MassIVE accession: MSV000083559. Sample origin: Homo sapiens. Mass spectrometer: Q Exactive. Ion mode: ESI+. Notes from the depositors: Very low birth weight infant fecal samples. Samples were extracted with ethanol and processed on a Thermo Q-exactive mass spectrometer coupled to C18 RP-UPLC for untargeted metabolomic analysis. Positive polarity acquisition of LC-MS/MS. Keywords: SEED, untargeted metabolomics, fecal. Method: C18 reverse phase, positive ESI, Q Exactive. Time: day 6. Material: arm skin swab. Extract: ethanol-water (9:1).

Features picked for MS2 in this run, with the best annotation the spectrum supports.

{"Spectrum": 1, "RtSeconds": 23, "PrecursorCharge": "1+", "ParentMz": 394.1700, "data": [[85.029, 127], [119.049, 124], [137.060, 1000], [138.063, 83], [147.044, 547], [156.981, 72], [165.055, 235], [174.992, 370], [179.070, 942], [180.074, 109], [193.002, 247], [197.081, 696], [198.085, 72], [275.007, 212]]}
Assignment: Ion formula C16H28NO10+; adduct and structure open.
Peaks: m/z 197.081 C10H13O4+; m/z 179.070 C10H11O3+; m/z 165.055 C9H9O3+; m/z 147.044 C9H7O2+; m/z 137.060 C8H9O2+; m/z 119.049 C8H7O+; m/z 85.029 C4H5O2+

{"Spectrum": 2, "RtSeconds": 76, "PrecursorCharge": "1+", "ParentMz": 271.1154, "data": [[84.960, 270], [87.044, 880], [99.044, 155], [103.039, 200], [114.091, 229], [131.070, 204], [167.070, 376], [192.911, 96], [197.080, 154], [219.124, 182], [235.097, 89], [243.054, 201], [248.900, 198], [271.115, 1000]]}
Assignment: Ion formula C11H20NaO6+; adduct and structure open. Another ion of the same compound would help confirm this.
Peaks: m/z 271.115 C11H20NaO6+ precursor; m/z 219.124 C10H19O5+; m/z 197.080 C10H13O4+; m/z 167.070 C9H11O3+; m/z 131.070 C6H11O3+; m/z 103.039 C4H7O3+; m/z 99.044 C5H7O2+; m/z 87.044 C4H7O2+

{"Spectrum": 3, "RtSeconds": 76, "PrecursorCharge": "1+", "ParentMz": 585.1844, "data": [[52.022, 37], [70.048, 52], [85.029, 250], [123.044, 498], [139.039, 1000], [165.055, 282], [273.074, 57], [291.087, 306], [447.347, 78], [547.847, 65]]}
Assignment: Ion C26H33O15+, likely [M+H]+ of C26H32O15; structure open. Likely class: Flavonoids.
Peaks: m/z 291.087 C15H15O6+; m/z 273.074 C15H13O5+; m/z 165.055 C9H9O3+; m/z 139.039 C7H7O3+; m/z 123.044 C7H7O2+; m/z 85.029 C4H5O2+

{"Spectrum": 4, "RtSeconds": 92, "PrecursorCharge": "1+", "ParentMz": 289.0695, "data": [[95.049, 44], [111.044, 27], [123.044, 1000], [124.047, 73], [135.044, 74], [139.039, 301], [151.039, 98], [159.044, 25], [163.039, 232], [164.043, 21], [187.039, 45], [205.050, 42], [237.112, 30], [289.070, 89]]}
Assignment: Ion formula C15H13O6+; adduct and structure open.
Peaks: m/z 289.070 C15H13O6+ precursor; m/z 205.050 C11H9O4+; m/z 187.039 C11H7O3+; m/z 163.039 C9H7O3+; m/z 151.039 C8H7O3+; m/z 139.039 C7H7O3+; m/z 135.044 C8H7O2+; m/z 123.044 C7H7O2+; m/z 95.049 C6H7O+

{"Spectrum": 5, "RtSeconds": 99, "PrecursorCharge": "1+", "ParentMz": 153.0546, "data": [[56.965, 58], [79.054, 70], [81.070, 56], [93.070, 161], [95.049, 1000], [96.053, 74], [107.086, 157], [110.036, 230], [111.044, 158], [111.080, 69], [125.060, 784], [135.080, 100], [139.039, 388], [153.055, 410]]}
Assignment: Ion formula C8H9O3+; adduct and structure open. Possibly formed in the source.
Peaks: m/z 153.055 C8H9O3+ precursor; m/z 139.039 C7H7O3+; m/z 125.060 C7H9O2+; m/z 111.044 C6H7O2+; m/z 110.036 C6H6O2+•; m/z 95.049 C6H7O+; m/z 81.070 C6H9+; m/z 79.054 C6H7+

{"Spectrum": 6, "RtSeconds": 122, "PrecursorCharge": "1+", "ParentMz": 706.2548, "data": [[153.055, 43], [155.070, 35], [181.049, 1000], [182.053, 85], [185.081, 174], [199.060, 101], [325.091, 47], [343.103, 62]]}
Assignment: Ion C30H44NO18+, likely [M+NH4]+ of C30H40O18; structure open. Likely class: Tannins.
Peaks: m/z 343.103 C15H19O9+; m/z 325.091 C15H17O8+; m/z 199.060 C9H11O5+; m/z 185.081 C9H13O4+; m/z 181.049 C9H9O4+; m/z 153.055 C8H9O3+

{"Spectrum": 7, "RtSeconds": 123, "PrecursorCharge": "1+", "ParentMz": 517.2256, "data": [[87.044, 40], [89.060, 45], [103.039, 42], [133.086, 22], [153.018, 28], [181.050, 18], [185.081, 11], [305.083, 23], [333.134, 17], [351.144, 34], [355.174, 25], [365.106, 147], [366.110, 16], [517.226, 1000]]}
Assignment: Ion C22H38NaO12+, likely [M+Na]+ of C22H38O12; structure open.
Peaks: m/z 517.226 C22H38NaO12+ precursor; m/z 305.083 C10H18NaO9+; m/z 185.081 C9H13O4+; m/z 181.050 C9H9O4+; m/z 153.018 C7H5O4+; m/z 133.086 C6H13O3+; m/z 103.039 C4H7O3+; m/z 89.060 C4H9O2+; m/z 87.044 C4H7O2+

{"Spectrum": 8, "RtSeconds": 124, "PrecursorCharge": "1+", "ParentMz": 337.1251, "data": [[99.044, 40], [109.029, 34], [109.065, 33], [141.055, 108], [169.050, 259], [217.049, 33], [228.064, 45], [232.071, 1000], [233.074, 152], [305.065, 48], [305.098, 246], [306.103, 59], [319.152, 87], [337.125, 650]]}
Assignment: Ion C15H22NaO7+, likely [M+Na]+ of C15H22O7; structure open.
Peaks: m/z 337.125 C15H22NaO7+ precursor; m/z 305.098 C14H18NaO6+; m/z 232.071 C11H13NaO4+•; m/z 169.050 C8H9O4+; m/z 141.055 C7H9O3+; m/z 99.044 C5H7O2+
Chance of each structure for C15H22O7 [M+Na]+: COc1cc(C=CCO)cc(OC)c1OC(CO)C(O)CO (in silico): 22%; not listed: 78%

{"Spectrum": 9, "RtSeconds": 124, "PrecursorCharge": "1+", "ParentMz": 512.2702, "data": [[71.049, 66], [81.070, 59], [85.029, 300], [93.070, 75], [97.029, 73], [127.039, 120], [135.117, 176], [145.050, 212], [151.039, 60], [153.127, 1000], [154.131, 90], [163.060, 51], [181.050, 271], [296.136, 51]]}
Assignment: Ion C22H42NO12+, likely [M+NH4]+ of C22H38O12; structure open.
Peaks: m/z 296.136 C11H22NO8+; m/z 181.050 C9H9O4+; m/z 163.060 C6H11O5+; m/z 153.127 C10H17O+; m/z 151.039 C8H7O3+; m/z 145.050 C6H9O4+; m/z 135.117 C10H15+; m/z 127.039 C6H7O3+; m/z 97.029 C5H5O2+; m/z 93.070 C7H9+; m/z 85.029 C4H5O2+; m/z 81.070 C6H9+; m/z 71.049 C4H7O+

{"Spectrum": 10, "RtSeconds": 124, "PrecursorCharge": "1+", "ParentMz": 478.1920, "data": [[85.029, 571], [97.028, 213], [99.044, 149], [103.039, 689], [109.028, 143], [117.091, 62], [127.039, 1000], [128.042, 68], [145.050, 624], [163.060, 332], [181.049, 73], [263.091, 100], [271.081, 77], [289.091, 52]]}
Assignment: Ion C20H32NO12+, likely [M+NH4]+ of C20H28O12; structure open.
Peaks: m/z 289.091 C12H17O8+; m/z 271.081 C12H15O7+; m/z 181.049 C9H9O4+; m/z 163.060 C6H11O5+; m/z 145.050 C6H9O4+; m/z 127.039 C6H7O3+; m/z 117.091 C6H13O2+; m/z 109.028 C6H5O2+; m/z 103.039 C4H7O3+; m/z 99.044 C5H7O2+; m/z 97.028 C5H5O2+; m/z 85.029 C4H5O2+

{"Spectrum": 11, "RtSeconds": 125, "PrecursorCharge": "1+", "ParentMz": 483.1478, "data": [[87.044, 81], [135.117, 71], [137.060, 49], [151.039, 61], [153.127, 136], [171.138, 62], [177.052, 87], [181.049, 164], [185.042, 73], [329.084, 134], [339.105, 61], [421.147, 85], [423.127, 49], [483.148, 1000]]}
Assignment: Ion C20H28NaO12+, likely [M+Na]+ of C20H28O12; structure open.
Peaks: m/z 483.148 C20H28NaO12+ precursor; m/z 423.127 C18H24NaO10+; m/z 421.147 C19H26NaO9+; m/z 339.105 C14H20NaO8+; m/z 329.084 C12H18NaO9+; m/z 185.042 C6H10NaO5+; m/z 181.049 C9H9O4+; m/z 177.052 C8H10NaO3+; m/z 171.138 C10H19O2+; m/z 153.127 C10H17O+; m/z 151.039 C8H7O3+; m/z 137.060 C8H9O2+; m/z 135.117 C10H15+; m/z 87.044 C4H7O2+
Chance of each structure for C20H28O12 [M+Na]+: COc1cc(CO)ccc1OC1OC(COC(=O)CC(C)(O)CC(=O)O)C(O)C(O)C1O (in silico): 8%; COc1ccc(OC2OC(COC(=O)CC(C)(O)CC(=O)O)C(O)C(O)C2O)cc1OC: 5%; not listed: 87%

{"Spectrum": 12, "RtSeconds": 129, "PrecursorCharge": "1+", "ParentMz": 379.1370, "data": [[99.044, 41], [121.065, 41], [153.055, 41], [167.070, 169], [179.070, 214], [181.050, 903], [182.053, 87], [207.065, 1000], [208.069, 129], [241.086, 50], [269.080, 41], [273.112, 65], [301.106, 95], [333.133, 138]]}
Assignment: Ion C19H23O8+, likely [M+H]+ of C19H22O8; structure open.
Peaks: m/z 333.133 C18H21O6+; m/z 301.106 C17H17O5+; m/z 273.112 C16H17O4+; m/z 269.080 C16H13O4+; m/z 241.086 C15H13O3+; m/z 207.065 C11H11O4+; m/z 181.050 C9H9O4+; m/z 179.070 C10H11O3+; m/z 167.070 C9H11O3+; m/z 153.055 C8H9O3+; m/z 121.065 C8H9O+; m/z 99.044 C5H7O2+
Chance of each structure for C19H22O8 [M+H]+: COc1cc(C(=O)C(CO)c2cc(OC)c(O)c(OC)c2)cc(OC)c1O: 18%; COc1cc(C(=O)C(CO)Oc2c(OC)cccc2OC)cc(OC)c1O: 7%; not listed: 75%
